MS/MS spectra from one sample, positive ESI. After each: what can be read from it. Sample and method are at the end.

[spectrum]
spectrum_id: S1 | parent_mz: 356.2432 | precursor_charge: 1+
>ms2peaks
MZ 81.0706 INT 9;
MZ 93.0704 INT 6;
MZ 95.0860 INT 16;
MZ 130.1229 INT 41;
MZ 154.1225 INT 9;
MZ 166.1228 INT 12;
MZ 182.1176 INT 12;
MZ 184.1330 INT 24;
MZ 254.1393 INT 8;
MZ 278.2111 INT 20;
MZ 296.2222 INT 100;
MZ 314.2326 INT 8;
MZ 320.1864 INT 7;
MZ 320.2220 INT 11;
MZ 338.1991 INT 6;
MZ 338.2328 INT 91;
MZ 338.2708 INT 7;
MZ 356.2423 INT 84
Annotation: Ion formula C19H34NO5+; adduct and structure open. RT 4.2 min.
Assigned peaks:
- 81.0706 C6H9+
- 93.0704 C7H9+
- 95.0860 C7H11+
- 130.1229 C7H16NO+
- 154.1225 C9H16NO+
- 166.1228 C10H16NO+
- 182.1176 C10H16NO2+
- 184.1330 C10H18NO2+
- 254.1393 C13H20NO4+
- 296.2222 C17H30NO3+ (loss of C2H4O2)
- 314.2326 C17H32NO4+ (loss of C2H2O)
- 320.2220 C19H30NO3+ (loss of 2 H2O)
- 338.2328 C19H32NO4+ (loss of H2O)
- 356.2423 C19H34NO5+ (precursor)

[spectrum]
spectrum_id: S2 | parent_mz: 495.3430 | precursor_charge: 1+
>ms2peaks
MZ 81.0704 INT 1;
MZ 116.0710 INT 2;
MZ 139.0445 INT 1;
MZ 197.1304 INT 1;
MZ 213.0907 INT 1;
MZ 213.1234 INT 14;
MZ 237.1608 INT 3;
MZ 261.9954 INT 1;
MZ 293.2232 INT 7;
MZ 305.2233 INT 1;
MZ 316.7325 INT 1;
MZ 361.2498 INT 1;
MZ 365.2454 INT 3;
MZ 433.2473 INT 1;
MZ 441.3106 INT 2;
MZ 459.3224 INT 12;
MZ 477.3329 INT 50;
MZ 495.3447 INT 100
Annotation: Best ion formula, uncertain: C27H47N2O6+. This ion alone may not settle the call. RT 4.2 min.
Assigned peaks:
- 116.0710 C5H10NO2+
- 213.1234 C10H17N2O3+
- 237.1608 C13H21N2O2+
- 293.2232 C17H29N2O2+
- 365.2454 C20H33N2O4+
- 459.3224 C27H43N2O4+ (loss of 2 H2O)
- 477.3329 C27H45N2O5+ (loss of H2O)
- 495.3447 C27H47N2O6+ (precursor)

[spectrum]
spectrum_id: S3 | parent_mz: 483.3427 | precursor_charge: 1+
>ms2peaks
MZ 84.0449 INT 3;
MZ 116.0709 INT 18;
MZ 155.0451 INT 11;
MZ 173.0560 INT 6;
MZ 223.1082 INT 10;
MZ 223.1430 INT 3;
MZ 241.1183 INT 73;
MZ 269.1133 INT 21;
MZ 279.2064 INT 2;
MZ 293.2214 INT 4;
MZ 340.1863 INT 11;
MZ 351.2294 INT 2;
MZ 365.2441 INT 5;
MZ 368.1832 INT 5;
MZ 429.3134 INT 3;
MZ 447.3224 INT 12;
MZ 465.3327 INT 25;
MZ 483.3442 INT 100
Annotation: Ion formula C26H47N2O6+; adduct and structure open. RT 4.3 min.
Assigned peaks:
- 84.0449 C4H6NO+
- 116.0709 C5H10NO2+
- 155.0451 C6H7N2O3+
- 173.0560 C6H9N2O4+
- 223.1082 C11H15N2O3+
- 241.1183 C11H17N2O4+
- 269.1133 C12H17N2O5+
- 365.2441 C20H33N2O4+
- 447.3224 C26H43N2O4+ (loss of 2 H2O)
- 465.3327 C26H45N2O5+ (loss of H2O)
- 483.3442 C26H47N2O6+ (precursor)
Possible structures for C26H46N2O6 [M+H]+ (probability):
- 0.11 COC(C(=O)NC1CCCCN(CCC2CCCCC2)C1=O)C(O)C(O)C(O)C=CC(C)(C)C (in silico)
- 0.89 not listed

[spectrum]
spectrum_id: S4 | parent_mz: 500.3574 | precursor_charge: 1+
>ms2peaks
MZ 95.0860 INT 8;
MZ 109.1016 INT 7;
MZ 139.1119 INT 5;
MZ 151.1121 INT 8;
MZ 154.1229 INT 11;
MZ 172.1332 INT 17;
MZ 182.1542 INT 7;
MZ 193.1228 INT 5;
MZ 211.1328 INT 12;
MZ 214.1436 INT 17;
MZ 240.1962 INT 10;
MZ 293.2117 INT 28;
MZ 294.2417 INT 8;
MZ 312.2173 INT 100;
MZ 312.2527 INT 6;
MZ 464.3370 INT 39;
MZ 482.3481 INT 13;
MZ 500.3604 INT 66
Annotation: Best ion formula, uncertain: C27H50NO7+. RT 4.3 min.
Assigned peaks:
- 95.0860 C7H11+
- 109.1016 C8H13+
- 139.1119 C9H15O+
- 151.1121 C10H15O+
- 154.1229 C9H16NO+
- 172.1332 C9H18NO2+
- 182.1542 C11H20NO+
- 193.1228 C12H17O2+
- 211.1328 C12H19O3+
- 214.1436 C11H20NO3+
- 240.1962 C14H26NO2+
- 293.2117 C18H29O3+
- 312.2173 C17H30NO4+
- 464.3370 C27H46NO5+ (loss of 2 H2O)
- 482.3481 C27H48NO6+ (loss of H2O)
- 500.3604 C27H50NO7+ (precursor)

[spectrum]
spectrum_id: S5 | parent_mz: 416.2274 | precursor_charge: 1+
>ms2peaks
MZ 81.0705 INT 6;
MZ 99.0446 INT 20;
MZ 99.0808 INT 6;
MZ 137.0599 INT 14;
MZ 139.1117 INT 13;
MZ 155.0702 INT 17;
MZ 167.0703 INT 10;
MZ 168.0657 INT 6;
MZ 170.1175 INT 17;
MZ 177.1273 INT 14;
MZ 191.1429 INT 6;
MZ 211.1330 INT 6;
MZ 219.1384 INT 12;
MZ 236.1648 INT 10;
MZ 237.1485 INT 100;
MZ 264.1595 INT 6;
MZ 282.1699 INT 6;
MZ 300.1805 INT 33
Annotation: Best ion formula, uncertain: C20H34NO8+. RT 4.3 min.
Assigned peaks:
- 81.0705 C6H9+
- 99.0446 C5H7O2+
- 99.0808 C6H11O+
- 137.0599 C8H9O2+
- 139.1117 C9H15O+
- 155.0702 C8H11O3+
- 167.0703 C9H11O3+
- 168.0657 C8H10NO3+
- 170.1175 C9H16NO2+
- 177.1273 C12H17O+
- 191.1429 C13H19O+
- 211.1330 C12H19O3+
- 219.1384 C14H19O2+
- 236.1648 C14H22NO2+
- 237.1485 C14H21O3+
- 264.1595 C15H22NO3+
- 282.1699 C15H24NO4+
- 300.1805 C15H26NO5+

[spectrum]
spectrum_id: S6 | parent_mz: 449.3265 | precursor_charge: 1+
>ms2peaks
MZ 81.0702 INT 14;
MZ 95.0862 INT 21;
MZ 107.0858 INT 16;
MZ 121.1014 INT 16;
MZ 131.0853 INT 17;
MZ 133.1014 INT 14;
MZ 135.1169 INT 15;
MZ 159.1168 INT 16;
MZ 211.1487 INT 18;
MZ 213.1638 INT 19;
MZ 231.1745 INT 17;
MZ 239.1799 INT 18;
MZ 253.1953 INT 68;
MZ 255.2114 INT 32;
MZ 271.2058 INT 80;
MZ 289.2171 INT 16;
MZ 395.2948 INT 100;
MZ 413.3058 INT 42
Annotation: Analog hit: 2b-Hydroxycholate | CC(CCC(=O)O)C1CCC2C3C(O)CC4CC(O)C(O)CC4(C)C3CC(O)C12C | [M+H-H2O]+ | delta +42.0470 | +C3H6. That gives C27H45O5+. The formula is firmer than the structure. RT 4.3 min.
Assigned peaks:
- 95.0862 C7H11+
- 107.0858 C8H11+
- 131.0853 C10H11+
- 133.1014 C10H13+
- 159.1168 C12H15+
- 211.1487 C16H19+
- 213.1638 C16H21+
- 239.1799 C18H23+
- 255.2114 C19H27+
- 271.2058 C19H27O+
- 289.2171 C19H29O2+
- 395.2948 C27H39O2+ (loss of 3 H2O)
- 413.3058 C27H41O3+ (loss of 2 H2O)

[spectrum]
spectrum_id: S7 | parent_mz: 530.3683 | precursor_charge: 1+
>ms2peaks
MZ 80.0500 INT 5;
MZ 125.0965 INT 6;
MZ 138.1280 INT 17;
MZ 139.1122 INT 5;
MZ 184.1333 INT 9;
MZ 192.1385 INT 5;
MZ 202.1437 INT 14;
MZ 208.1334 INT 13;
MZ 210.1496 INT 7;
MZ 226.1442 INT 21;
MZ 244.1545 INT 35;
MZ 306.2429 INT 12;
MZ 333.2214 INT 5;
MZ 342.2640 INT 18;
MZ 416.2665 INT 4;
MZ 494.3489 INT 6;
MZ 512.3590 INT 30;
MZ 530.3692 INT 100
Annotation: Best ion formula, uncertain: C28H52NO8+. RT 4.4 min.
Assigned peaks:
- 80.0500 C5H6N+
- 125.0965 C8H13O+
- 138.1280 C9H16N+
- 139.1122 C9H15O+
- 184.1333 C10H18NO2+
- 192.1385 C12H18NO+
- 202.1437 C10H20NO3+
- 208.1334 C12H18NO2+
- 210.1496 C12H20NO2+
- 226.1442 C12H20NO3+
- 244.1545 C12H22NO4+
- 306.2429 C19H32NO2+
- 342.2640 C19H36NO4+
- 416.2665 C21H38NO7+
- 494.3489 C28H48NO6+ (loss of 2 H2O)
- 512.3590 C28H50NO7+ (loss of H2O)
- 530.3692 C28H52NO8+ (precursor)

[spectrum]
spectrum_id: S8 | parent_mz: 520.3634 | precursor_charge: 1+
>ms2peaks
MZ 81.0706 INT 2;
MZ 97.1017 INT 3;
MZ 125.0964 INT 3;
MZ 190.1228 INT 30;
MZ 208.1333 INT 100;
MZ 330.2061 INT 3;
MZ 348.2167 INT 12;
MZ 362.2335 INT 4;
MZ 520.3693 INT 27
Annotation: Level 4: C30H50NO6+. RT 4.5 min.
Assigned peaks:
- 190.1228 C12H16NO+
- 208.1333 C12H18NO2+
- 348.2167 C20H30NO4+
- 520.3693 C30H50NO6+ (precursor)

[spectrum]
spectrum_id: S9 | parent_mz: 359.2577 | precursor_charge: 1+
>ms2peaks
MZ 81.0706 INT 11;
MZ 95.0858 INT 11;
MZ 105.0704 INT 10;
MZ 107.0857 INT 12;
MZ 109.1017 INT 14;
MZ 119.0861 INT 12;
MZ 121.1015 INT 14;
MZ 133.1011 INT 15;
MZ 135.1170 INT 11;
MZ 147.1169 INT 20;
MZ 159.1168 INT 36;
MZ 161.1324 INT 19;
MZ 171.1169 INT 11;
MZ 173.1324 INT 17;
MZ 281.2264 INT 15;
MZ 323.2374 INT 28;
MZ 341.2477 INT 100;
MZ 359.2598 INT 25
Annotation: Level 3: related to the [M+H-2H2O]+ ion of Muricholic acid, CC(CCC(=O)O)C1CCC2C3C(O)C(O)C4CC(O)CCC4(C)C3CCC12C, with -CH2 (-14.0157 Da). That gives C23H35O3+. Treat the relationship as a lead only. RT 4.5 min.
Assigned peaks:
- 81.0706 C6H9+
- 95.0858 C7H11+
- 105.0704 C8H9+
- 107.0857 C8H11+
- 109.1017 C8H13+
- 119.0861 C9H11+
- 133.1011 C10H13+
- 135.1170 C10H15+
- 147.1169 C11H15+
- 159.1168 C12H15+
- 161.1324 C12H17+
- 171.1169 C13H15+
- 173.1324 C13H17+
- 323.2374 C23H31O+ (loss of 2 H2O)
- 341.2477 C23H33O2+ (loss of H2O)
- 359.2598 C23H35O3+ (precursor)

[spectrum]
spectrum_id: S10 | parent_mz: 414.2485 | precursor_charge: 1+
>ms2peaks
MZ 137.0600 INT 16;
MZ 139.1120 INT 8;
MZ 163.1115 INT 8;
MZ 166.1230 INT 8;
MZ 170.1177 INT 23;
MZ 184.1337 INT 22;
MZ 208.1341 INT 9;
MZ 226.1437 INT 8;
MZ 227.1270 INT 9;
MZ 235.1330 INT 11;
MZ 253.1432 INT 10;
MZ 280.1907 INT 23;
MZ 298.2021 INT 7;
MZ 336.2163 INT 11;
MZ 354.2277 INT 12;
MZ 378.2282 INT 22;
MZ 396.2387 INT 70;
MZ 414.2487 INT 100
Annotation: Formula C21H35NO7 ([M+H]+), rings plus double bonds: 5. No structure assigned. RT 4.6 min.
Assigned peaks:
- 137.0600 C8H9O2+
- 139.1120 C9H15O+
- 163.1115 C11H15O+
- 166.1230 C10H16NO+
- 170.1177 C9H16NO2+
- 184.1337 C10H18NO2+
- 208.1341 C12H18NO2+
- 226.1437 C12H20NO3+
- 235.1330 C14H19O3+
- 253.1432 C14H21O4+
- 280.1907 C16H26NO3+
- 298.2021 C16H28NO4+
- 354.2277 C19H32NO5+ (loss of C2H4O2)
- 378.2282 C21H32NO5+ (loss of 2 H2O)
- 396.2387 C21H34NO6+ (loss of H2O)
- 414.2487 C21H36NO7+ (precursor)

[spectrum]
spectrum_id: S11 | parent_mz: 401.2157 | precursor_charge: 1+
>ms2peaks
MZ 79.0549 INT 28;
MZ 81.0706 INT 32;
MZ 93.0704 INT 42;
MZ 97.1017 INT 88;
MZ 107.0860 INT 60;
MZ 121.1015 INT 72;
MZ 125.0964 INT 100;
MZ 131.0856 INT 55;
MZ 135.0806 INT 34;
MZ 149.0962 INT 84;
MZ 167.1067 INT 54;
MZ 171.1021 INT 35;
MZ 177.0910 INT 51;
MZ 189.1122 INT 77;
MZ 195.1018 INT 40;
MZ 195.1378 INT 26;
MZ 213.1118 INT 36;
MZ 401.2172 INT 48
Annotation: C20H33O8+; most likely C20H32O8 as [M+H]+. No structure assigned. RT 4.6 min.
Assigned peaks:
- 79.0549 C6H7+
- 81.0706 C6H9+
- 93.0704 C7H9+
- 97.1017 C7H13+
- 107.0860 C8H11+
- 125.0964 C8H13O+
- 131.0856 C10H11+
- 135.0806 C9H11O+
- 149.0962 C10H13O+
- 167.1067 C10H15O2+
- 171.1021 C9H15O3+
- 177.0910 C11H13O2+
- 189.1122 C9H17O4+
- 195.1018 C11H15O3+
- 195.1378 C12H19O2+
- 213.1118 C11H17O4+
- 401.2172 C20H33O8+ (precursor)

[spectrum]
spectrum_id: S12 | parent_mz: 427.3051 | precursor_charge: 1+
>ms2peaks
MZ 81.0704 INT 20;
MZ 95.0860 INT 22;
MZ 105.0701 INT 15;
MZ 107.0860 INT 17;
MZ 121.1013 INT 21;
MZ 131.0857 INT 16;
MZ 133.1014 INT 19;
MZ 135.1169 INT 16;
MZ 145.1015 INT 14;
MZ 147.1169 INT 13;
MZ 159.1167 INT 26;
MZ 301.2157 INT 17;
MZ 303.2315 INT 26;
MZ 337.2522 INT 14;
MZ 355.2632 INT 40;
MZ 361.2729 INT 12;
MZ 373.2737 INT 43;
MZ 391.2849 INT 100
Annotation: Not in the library, but it fragments like Muricholic acid (CC(CCC(=O)O)C1CCC2C3C(O)C(O)C4CC(O)CCC4(C)C3CCC12C) offset by +18.0106 = +H2O. That gives C24H43O6+. Reads as water added: a hydrated form, or a less dehydrated ion of the same compound. Treat the relationship as a lead only. RT 4.6 min.
Assigned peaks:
- 81.0704 C6H9+
- 95.0860 C7H11+
- 105.0701 C8H9+
- 107.0860 C8H11+
- 131.0857 C10H11+
- 133.1014 C10H13+
- 135.1169 C10H15+
- 145.1015 C11H13+
- 147.1169 C11H15+
- 159.1167 C12H15+
- 337.2522 C24H33O+ (loss of H10O5)
- 355.2632 C24H35O2+ (loss of H8O4)
- 373.2737 C24H37O3+ (loss of 3 H2O)
- 391.2849 C24H39O4+ (loss of 2 H2O)

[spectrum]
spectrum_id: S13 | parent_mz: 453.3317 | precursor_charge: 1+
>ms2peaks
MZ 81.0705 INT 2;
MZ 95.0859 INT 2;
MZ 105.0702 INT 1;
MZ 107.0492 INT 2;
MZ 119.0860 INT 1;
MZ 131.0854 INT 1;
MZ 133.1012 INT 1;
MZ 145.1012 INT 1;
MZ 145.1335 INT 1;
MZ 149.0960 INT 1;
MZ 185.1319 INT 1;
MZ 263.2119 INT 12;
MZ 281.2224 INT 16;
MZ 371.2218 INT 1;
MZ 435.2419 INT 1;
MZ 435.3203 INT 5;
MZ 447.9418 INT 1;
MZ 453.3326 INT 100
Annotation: Level 4: C25H44N2O5 | [M+H]+. RT 4.7 min.
Assigned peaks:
- 81.0705 C6H9+
- 95.0859 C7H11+
- 105.0702 C8H9+
- 107.0492 C7H7O+
- 119.0860 C9H11+
- 131.0854 C10H11+
- 133.1012 C10H13+
- 145.1012 C11H13+
- 145.1335 C7H17N2O+
- 149.0960 C10H13O+
- 263.2119 C16H27N2O+
- 281.2224 C16H29N2O2+
- 453.3326 C25H45N2O5+ (precursor)

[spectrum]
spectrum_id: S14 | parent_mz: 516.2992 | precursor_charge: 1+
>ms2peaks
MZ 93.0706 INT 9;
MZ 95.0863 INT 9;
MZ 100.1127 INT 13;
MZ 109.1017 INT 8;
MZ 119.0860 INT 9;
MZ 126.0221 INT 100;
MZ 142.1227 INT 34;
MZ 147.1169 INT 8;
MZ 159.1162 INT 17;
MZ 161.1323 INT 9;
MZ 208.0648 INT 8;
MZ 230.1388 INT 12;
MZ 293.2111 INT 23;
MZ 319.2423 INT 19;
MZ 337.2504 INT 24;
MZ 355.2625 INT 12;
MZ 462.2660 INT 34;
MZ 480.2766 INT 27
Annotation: Ion formula C26H46NO7S+; adduct and structure open. Likely class: Steroids and steroid derivatives. RT 4.7 min.
Assigned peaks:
- 93.0706 C7H9+
- 95.0863 C7H11+
- 100.1127 C6H14N+
- 109.1017 C8H13+
- 119.0860 C9H11+
- 126.0221 C2H8NO3S+
- 142.1227 C8H16NO+
- 147.1169 C11H15+
- 159.1162 C12H15+
- 161.1323 C12H17+
- 208.0648 C7H14NO4S+
- 230.1388 C11H20NO4+
- 293.2111 C18H29O3+
- 319.2423 C24H31+

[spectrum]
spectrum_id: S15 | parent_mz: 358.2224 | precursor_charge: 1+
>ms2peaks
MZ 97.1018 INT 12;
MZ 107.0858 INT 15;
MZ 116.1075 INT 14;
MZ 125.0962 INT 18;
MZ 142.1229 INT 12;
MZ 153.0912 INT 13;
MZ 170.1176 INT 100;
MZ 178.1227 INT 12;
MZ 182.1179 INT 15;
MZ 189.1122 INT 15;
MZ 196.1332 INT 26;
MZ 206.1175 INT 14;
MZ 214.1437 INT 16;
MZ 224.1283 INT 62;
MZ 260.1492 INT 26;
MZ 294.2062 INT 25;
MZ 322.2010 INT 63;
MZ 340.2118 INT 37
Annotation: C18H32NO6+; most likely C18H31NO6 as [M+H]+. No structure assigned. RT 4.7 min.
Assigned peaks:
- 97.1018 C7H13+
- 107.0858 C8H11+
- 116.1075 C6H14NO+
- 125.0962 C8H13O+
- 142.1229 C8H16NO+
- 153.0912 C9H13O2+
- 170.1176 C9H16NO2+
- 178.1227 C11H16NO+
- 182.1179 C10H16NO2+
- 189.1122 C9H17O4+
- 196.1332 C11H18NO2+
- 214.1437 C11H20NO3+
- 224.1283 C12H18NO3+
- 260.1492 C12H22NO5+ (loss of C6H10O)
- 294.2062 C17H28NO3+ (loss of CH2O2 + H2O)
- 322.2010 C18H28NO4+ (loss of 2 H2O)
- 340.2118 C18H30NO5+ (loss of H2O)

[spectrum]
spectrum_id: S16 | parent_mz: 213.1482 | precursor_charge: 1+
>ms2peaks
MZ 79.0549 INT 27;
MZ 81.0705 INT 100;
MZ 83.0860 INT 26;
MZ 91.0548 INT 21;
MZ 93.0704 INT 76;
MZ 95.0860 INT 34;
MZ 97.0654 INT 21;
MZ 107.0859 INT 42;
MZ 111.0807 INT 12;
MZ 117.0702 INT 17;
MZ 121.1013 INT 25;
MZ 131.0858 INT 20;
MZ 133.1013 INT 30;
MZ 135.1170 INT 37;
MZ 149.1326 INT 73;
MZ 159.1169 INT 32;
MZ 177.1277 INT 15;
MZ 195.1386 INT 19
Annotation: Ion formula C12H21O3+; adduct and structure open. RT 4.7 min.
Assigned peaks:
- 79.0549 C6H7+
- 81.0705 C6H9+
- 83.0860 C6H11+
- 91.0548 C7H7+
- 93.0704 C7H9+
- 95.0860 C7H11+
- 97.0654 C6H9O+
- 107.0859 C8H11+
- 111.0807 C7H11O+
- 117.0702 C9H9+ (loss of C3H12O3)
- 131.0858 C10H11+ (loss of C2H10O3)
- 133.1013 C10H13+ (loss of C2H8O3)
- 135.1170 C10H15+ (loss of C2H6O3)
- 149.1326 C11H17+ (loss of CH2O2 + H2O)
- 159.1169 C12H15+ (loss of 3 H2O)
- 177.1277 C12H17O+ (loss of 2 H2O)
- 195.1386 C12H19O2+ (loss of H2O)

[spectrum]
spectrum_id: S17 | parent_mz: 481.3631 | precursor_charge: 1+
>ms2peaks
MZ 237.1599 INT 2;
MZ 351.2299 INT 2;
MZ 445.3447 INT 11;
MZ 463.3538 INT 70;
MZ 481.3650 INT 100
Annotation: Best ion formula, uncertain: C27H49N2O5+. RT 4.7 min.
Assigned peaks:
- 445.3447 C27H45N2O3+ (loss of 2 H2O)
- 463.3538 C27H47N2O4+ (loss of H2O)
- 481.3650 C27H49N2O5+ (precursor)

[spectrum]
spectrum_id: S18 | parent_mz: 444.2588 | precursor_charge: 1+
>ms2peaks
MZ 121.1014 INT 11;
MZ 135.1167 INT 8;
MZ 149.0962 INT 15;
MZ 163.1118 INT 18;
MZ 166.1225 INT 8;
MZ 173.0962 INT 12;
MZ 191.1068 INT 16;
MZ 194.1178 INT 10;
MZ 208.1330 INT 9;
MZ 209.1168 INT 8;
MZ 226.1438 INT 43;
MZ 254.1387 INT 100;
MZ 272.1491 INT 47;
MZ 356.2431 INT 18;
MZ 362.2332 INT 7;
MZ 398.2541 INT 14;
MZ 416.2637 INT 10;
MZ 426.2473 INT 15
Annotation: C22H38NO8+; most likely C22H37NO8 as [M+H]+. No structure assigned. RT 4.8 min.
Assigned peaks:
- 135.1167 C10H15+
- 149.0962 C10H13O+
- 163.1118 C11H15O+
- 166.1225 C10H16NO+
- 173.0962 C12H13O+
- 191.1068 C12H15O2+
- 194.1178 C11H16NO2+
- 208.1330 C12H18NO2+
- 209.1168 C12H17O3+
- 226.1438 C12H20NO3+
- 254.1387 C13H20NO4+
- 272.1491 C13H22NO5+
- 356.2431 C19H34NO5+ (loss of C3H4O3)
- 362.2332 C21H32NO4+ (loss of CH6O4)
- 398.2541 C21H36NO6+ (loss of CH2O2)

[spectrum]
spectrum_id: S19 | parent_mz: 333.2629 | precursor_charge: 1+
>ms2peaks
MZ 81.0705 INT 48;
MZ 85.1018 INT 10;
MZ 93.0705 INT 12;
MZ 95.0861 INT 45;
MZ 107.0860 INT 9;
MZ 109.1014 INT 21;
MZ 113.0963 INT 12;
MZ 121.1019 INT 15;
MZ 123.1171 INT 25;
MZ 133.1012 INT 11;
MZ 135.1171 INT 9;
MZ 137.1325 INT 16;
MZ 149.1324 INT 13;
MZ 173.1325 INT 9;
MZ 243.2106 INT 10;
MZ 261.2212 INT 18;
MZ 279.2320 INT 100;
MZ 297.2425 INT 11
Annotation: C18H37O5+; most likely C18H36O5 as [M+H]+. No structure assigned. Likely class: Fatty Acyls. RT 4.9 min.
Assigned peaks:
- 81.0705 C6H9+
- 85.1018 C6H13+
- 93.0705 C7H9+
- 95.0861 C7H11+
- 107.0860 C8H11+
- 109.1014 C8H13+
- 113.0963 C7H13O+
- 123.1171 C9H15+
- 133.1012 C10H13+
- 135.1171 C10H15+
- 137.1325 C10H17+
- 149.1324 C11H17+
- 173.1325 C13H17+
- 243.2106 C18H27+ (loss of H10O5)
- 261.2212 C18H29O+ (loss of H8O4)
- 279.2320 C18H31O2+ (loss of 3 H2O)
- 297.2425 C18H33O3+ (loss of 2 H2O)
Possible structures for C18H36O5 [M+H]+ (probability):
- 0.05 CCCCCC(O)C(O)CC(O)CCCCCCCCC(=O)O (in silico)
- 0.04 9,10,13-trihydroxystearic acid, CCCCCC(O)CCC(O)C(O)CCCCCCCC(=O)O
- 0.03 9,12,13-trihydroxyoctadecanoic acid, CCCCCC(O)C(O)CCC(O)CCCCCCCC(=O)O (in silico)
- 0.88 not listed

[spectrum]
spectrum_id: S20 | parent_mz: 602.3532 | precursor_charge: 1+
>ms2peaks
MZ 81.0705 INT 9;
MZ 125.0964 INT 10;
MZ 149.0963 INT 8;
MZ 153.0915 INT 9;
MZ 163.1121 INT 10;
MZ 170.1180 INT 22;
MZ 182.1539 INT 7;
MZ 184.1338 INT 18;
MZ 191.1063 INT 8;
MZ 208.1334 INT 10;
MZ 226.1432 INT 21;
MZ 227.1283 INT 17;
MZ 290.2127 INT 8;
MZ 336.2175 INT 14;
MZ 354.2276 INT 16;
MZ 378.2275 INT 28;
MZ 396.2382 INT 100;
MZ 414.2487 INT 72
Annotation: Best ion formula, uncertain: C30H52NO11+. RT 5.0 min.
Assigned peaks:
- 81.0705 C6H9+
- 125.0964 C8H13O+
- 149.0963 C10H13O+
- 153.0915 C9H13O2+
- 163.1121 C11H15O+
- 170.1180 C9H16NO2+
- 182.1539 C11H20NO+
- 184.1338 C10H18NO2+
- 191.1063 C12H15O2+
- 208.1334 C12H18NO2+
- 227.1283 C12H19O4+
- 290.2127 C18H28NO2+
- 336.2175 C19H30NO4+
- 354.2276 C19H32NO5+
- 378.2275 C21H32NO5+
- 396.2382 C21H34NO6+
- 414.2487 C21H36NO7+

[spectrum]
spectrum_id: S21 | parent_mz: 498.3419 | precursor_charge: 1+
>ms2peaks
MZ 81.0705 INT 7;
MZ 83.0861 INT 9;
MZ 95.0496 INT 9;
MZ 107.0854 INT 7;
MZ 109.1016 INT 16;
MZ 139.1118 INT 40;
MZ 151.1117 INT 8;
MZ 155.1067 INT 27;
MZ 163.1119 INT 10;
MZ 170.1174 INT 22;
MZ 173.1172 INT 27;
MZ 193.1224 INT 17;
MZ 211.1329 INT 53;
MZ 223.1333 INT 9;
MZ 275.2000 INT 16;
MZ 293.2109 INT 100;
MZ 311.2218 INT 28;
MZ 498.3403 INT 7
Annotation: Ion formula C27H48NO7+; adduct and structure open. RT 5.2 min.
Assigned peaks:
- 81.0705 C6H9+
- 83.0861 C6H11+
- 95.0496 C6H7O+
- 107.0854 C8H11+
- 109.1016 C8H13+
- 139.1118 C9H15O+
- 151.1117 C10H15O+
- 155.1067 C9H15O2+
- 163.1119 C11H15O+
- 170.1174 C9H16NO2+
- 173.1172 C9H17O3+
- 193.1224 C12H17O2+
- 211.1329 C12H19O3+
- 223.1333 C13H19O3+
- 293.2109 C18H29O3+
- 311.2218 C18H31O4+
- 498.3403 C27H48NO7+ (precursor)

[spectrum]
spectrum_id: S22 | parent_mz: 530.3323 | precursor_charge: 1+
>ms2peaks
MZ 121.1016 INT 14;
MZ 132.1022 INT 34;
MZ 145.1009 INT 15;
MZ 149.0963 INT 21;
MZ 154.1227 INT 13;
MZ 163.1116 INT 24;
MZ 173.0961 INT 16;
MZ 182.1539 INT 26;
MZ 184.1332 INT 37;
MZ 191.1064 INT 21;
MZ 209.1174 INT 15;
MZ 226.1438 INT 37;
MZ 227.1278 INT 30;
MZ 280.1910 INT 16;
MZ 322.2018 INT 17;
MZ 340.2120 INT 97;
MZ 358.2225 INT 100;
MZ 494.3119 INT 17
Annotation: C27H48NO9+; most likely C27H47NO9 as [M+H]+. No structure assigned. RT 5.2 min.
Assigned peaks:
- 132.1022 C6H14NO2+
- 145.1009 C11H13+
- 149.0963 C10H13O+
- 154.1227 C9H16NO+
- 163.1116 C11H15O+
- 173.0961 C12H13O+
- 182.1539 C11H20NO+
- 184.1332 C10H18NO2+
- 191.1064 C12H15O2+
- 209.1174 C12H17O3+
- 226.1438 C12H20NO3+
- 227.1278 C12H19O4+
- 280.1910 C16H26NO3+
- 322.2018 C18H28NO4+
- 340.2120 C18H30NO5+
- 358.2225 C18H32NO6+
- 494.3119 C27H44NO7+ (loss of 2 H2O)

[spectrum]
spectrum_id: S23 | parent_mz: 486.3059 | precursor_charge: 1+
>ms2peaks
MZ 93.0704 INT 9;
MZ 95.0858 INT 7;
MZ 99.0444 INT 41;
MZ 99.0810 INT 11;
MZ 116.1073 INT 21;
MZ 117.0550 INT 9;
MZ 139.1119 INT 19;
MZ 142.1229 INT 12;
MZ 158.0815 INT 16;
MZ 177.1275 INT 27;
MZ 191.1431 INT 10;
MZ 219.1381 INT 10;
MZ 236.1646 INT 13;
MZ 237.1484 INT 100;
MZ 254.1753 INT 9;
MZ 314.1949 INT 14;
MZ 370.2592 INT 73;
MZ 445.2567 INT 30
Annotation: Ion C25H44NO8+; neutral C25H43NO8, RDBE 5; structure open. RT 5.2 min.
Assigned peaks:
- 93.0704 C7H9+
- 95.0858 C7H11+
- 99.0444 C5H7O2+
- 99.0810 C6H11O+
- 116.1073 C6H14NO+
- 117.0550 C5H9O3+
- 139.1119 C9H15O+
- 142.1229 C8H16NO+
- 158.0815 C7H12NO3+
- 177.1275 C12H17O+
- 191.1431 C13H19O+
- 219.1381 C14H19O2+
- 236.1646 C14H22NO2+
- 237.1484 C14H21O3+
- 254.1753 C14H24NO3+
- 370.2592 C20H36NO5+

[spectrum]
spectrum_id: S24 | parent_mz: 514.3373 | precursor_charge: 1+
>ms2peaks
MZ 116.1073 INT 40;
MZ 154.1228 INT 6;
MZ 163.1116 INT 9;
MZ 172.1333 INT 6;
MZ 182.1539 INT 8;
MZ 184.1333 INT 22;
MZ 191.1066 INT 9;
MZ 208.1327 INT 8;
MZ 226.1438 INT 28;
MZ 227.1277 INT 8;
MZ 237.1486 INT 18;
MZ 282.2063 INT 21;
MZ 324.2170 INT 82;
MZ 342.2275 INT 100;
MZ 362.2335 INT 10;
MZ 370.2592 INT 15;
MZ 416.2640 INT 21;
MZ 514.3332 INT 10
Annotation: C27H48NO8+ fits the precursor and fragments; [M+H]+ of C27H47NO8. Structure not assigned. RT 5.5 min.
Assigned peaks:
- 116.1073 C6H14NO+
- 154.1228 C9H16NO+
- 163.1116 C11H15O+
- 172.1333 C9H18NO2+
- 182.1539 C11H20NO+
- 184.1333 C10H18NO2+
- 191.1066 C12H15O2+
- 226.1438 C12H20NO3+
- 227.1277 C12H19O4+
- 237.1486 C14H21O3+
- 282.2063 C16H28NO3+
- 324.2170 C18H30NO4+
- 342.2275 C18H32NO5+
- 370.2592 C20H36NO5+
- 416.2640 C21H38NO7+ (loss of C6H10O)
- 514.3332 C27H48NO8+ (precursor)

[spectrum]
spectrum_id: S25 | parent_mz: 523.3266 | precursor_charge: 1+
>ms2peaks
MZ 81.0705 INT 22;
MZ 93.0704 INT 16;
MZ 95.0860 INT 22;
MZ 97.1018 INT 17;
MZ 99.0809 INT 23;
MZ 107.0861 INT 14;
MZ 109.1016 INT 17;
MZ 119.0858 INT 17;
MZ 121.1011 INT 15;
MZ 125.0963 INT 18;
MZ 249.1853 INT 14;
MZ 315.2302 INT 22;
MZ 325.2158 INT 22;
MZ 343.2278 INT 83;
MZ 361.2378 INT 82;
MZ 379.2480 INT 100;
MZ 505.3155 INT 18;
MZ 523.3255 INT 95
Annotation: The ion is best explained as C29H47O8+. RT 5.9 min.
Assigned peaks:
- 81.0705 C6H9+
- 93.0704 C7H9+
- 95.0860 C7H11+
- 97.1018 C7H13+
- 99.0809 C6H11O+
- 107.0861 C8H11+
- 109.1016 C8H13+
- 119.0858 C9H11+
- 125.0963 C8H13O+
- 249.1853 C16H25O2+
- 343.2278 C22H31O3+
- 361.2378 C22H33O4+
- 379.2480 C22H35O5+
- 505.3155 C29H45O7+ (loss of H2O)
- 523.3255 C29H47O8+ (precursor)

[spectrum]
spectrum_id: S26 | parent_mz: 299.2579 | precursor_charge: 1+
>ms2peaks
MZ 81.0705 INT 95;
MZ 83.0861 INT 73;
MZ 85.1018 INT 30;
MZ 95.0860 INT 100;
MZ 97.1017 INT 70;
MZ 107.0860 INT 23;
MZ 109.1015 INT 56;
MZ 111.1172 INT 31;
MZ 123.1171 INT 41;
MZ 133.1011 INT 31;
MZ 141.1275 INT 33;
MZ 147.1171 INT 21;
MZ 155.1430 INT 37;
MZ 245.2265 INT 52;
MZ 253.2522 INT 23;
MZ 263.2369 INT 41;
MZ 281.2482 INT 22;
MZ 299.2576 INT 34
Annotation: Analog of FA 18:2; mass difference +18.0106, +H2O. That gives C18H35O3+. Most simply water added: a hydrated form, or a less dehydrated ion of the same compound, position undetermined. The scaffold is a hypothesis. RT 5.9 min.
Assigned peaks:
- 81.0705 C6H9+
- 83.0861 C6H11+
- 85.1018 C6H13+
- 95.0860 C7H11+
- 97.1017 C7H13+
- 107.0860 C8H11+
- 109.1015 C8H13+
- 111.1172 C8H15+
- 123.1171 C9H15+
- 133.1011 C10H13+
- 141.1275 C9H17O+
- 147.1171 C11H15+
- 155.1430 C10H19O+
- 245.2265 C18H29+ (loss of 3 H2O)
- 263.2369 C18H31O+ (loss of 2 H2O)
- 281.2482 C18H33O2+ (loss of H2O)
- 299.2576 C18H35O3+ (precursor)

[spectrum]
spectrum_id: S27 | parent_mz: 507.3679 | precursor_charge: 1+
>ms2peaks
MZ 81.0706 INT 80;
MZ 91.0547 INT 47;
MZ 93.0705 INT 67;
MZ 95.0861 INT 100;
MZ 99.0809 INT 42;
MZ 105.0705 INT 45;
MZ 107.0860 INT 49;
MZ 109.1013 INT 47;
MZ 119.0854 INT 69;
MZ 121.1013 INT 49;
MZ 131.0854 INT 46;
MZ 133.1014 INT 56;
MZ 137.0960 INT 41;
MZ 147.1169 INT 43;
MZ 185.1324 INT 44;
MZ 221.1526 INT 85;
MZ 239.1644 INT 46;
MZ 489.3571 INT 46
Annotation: Ion formula C30H51O6+; adduct and structure open. RT 5.9 min.
Assigned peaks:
- 81.0706 C6H9+
- 91.0547 C7H7+
- 93.0705 C7H9+
- 95.0861 C7H11+
- 99.0809 C6H11O+
- 105.0705 C8H9+
- 107.0860 C8H11+
- 109.1013 C8H13+
- 119.0854 C9H11+
- 131.0854 C10H11+
- 133.1014 C10H13+
- 137.0960 C9H13O+
- 147.1169 C11H15+
- 185.1324 C14H17+
- 239.1644 C14H23O3+
- 489.3571 C30H49O5+ (loss of H2O)

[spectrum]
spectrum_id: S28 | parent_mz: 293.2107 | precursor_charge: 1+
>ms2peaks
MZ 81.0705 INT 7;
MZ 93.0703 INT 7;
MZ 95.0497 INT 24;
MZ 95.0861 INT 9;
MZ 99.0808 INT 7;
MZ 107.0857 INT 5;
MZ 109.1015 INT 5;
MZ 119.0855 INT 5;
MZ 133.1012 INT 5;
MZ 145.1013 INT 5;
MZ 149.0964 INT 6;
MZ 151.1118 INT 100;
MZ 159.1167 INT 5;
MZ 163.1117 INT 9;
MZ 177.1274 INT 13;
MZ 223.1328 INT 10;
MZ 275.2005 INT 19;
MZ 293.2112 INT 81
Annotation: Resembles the [M+H]+ spectrum of FA 18:3;O (m/z 295.2268); the precursor differs by -H2. Ion C18H29O3+, neutral C18H28O3. The formula is firmer than the structure. RT 6.0 min.
Assigned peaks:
- 81.0705 C6H9+
- 93.0703 C7H9+
- 95.0497 C6H7O+
- 95.0861 C7H11+
- 99.0808 C6H11O+
- 107.0857 C8H11+
- 109.1015 C8H13+
- 119.0855 C9H11+
- 133.1012 C10H13+
- 145.1013 C11H13+
- 149.0964 C10H13O+
- 151.1118 C10H15O+
- 159.1167 C12H15+
- 163.1117 C11H15O+
- 177.1274 C12H17O+
- 275.2005 C18H27O2+ (loss of H2O)
- 293.2112 C18H29O3+ (precursor)

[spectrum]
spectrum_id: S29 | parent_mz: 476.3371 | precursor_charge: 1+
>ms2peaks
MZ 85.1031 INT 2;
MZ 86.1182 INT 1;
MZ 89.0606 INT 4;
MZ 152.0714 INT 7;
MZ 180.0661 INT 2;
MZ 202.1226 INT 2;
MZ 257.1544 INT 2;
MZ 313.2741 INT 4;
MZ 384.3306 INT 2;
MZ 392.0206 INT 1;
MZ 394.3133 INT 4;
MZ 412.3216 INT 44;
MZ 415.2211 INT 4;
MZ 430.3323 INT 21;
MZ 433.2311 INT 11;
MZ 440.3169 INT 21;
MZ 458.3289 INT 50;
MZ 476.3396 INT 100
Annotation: Ion formula C28H46NO5+; adduct and structure open. RT 6.0 min.
Assigned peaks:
- 152.0714 C8H10NO2+
- 180.0661 C9H10NO3+
- 202.1226 C13H16NO+
- 313.2741 C19H37O3+
- 412.3216 C27H42NO2+ (loss of CH2O2 + H2O)
- 430.3323 C27H44NO3+ (loss of CH2O2)
- 440.3169 C28H42NO3+ (loss of 2 H2O)
- 458.3289 C28H44NO4+ (loss of H2O)
- 476.3396 C28H46NO5+ (precursor)

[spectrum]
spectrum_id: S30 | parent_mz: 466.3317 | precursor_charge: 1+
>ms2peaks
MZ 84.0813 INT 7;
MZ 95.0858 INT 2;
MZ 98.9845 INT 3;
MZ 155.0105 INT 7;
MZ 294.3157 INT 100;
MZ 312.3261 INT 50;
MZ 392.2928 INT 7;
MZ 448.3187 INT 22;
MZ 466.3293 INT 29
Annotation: Level 4: C30H43NO3 | [M+H]+. RT 6.5 min.
Assigned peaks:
- 84.0813 C5H10N+
- 466.3293 C30H44NO3+ (precursor)

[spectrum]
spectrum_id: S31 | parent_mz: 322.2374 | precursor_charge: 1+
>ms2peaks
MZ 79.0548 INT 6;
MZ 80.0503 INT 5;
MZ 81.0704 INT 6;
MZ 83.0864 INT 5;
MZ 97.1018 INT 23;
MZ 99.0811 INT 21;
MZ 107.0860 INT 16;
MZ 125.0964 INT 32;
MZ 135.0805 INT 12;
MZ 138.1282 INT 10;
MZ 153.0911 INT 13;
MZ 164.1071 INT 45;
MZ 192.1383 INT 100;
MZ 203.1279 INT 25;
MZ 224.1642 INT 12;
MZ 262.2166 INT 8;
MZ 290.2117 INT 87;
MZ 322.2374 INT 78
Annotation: C19H32NO3+; most likely C19H31NO3 as [M+H]+. No structure assigned. Likely class: Organooxygen compounds. RT 6.8 min.
Assigned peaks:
- 79.0548 C6H7+
- 80.0503 C5H6N+
- 81.0704 C6H9+
- 83.0864 C6H11+
- 97.1018 C7H13+
- 99.0811 C6H11O+
- 107.0860 C8H11+
- 125.0964 C8H13O+
- 135.0805 C9H11O+
- 138.1282 C9H16N+
- 153.0911 C9H13O2+
- 164.1071 C10H14NO+
- 192.1383 C12H18NO+
- 224.1642 C13H22NO2+ (loss of C6H10O)
- 262.2166 C17H28NO+ (loss of C2H4O2)
- 290.2117 C18H28NO2+ (loss of CH4O)
- 322.2374 C19H32NO3+ (precursor)

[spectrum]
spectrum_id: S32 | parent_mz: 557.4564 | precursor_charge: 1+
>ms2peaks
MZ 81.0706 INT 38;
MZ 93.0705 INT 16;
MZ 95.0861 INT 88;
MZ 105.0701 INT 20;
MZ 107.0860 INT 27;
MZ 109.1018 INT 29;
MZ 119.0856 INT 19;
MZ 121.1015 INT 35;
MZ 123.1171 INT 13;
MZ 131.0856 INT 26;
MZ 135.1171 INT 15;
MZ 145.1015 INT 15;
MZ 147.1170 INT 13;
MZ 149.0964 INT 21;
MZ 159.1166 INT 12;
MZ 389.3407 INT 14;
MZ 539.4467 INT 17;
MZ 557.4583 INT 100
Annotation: Ion formula C36H61O4+; adduct and structure open. Likely class: Fatty Acyls. RT 8.0 min.
Assigned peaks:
- 81.0706 C6H9+
- 93.0705 C7H9+
- 95.0861 C7H11+
- 105.0701 C8H9+
- 107.0860 C8H11+
- 109.1018 C8H13+
- 119.0856 C9H11+
- 123.1171 C9H15+
- 131.0856 C10H11+
- 135.1171 C10H15+
- 145.1015 C11H13+
- 147.1170 C11H15+
- 149.0964 C10H13O+
- 159.1166 C12H15+
- 539.4467 C36H59O3+ (loss of H2O)
- 557.4583 C36H61O4+ (precursor)

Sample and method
Source: Mus musculus
MS platform: Q Exactive
Sample: treatment: iron-supplemented diet (0.6% Fe); method: C18 reverse phase, ESI positive, Q Exactive, microflow; time: day 47; health: healthy; extract: methanol-water (4:1); material: feces
Title: 09182020 Mouse diet study microflow
Keywords: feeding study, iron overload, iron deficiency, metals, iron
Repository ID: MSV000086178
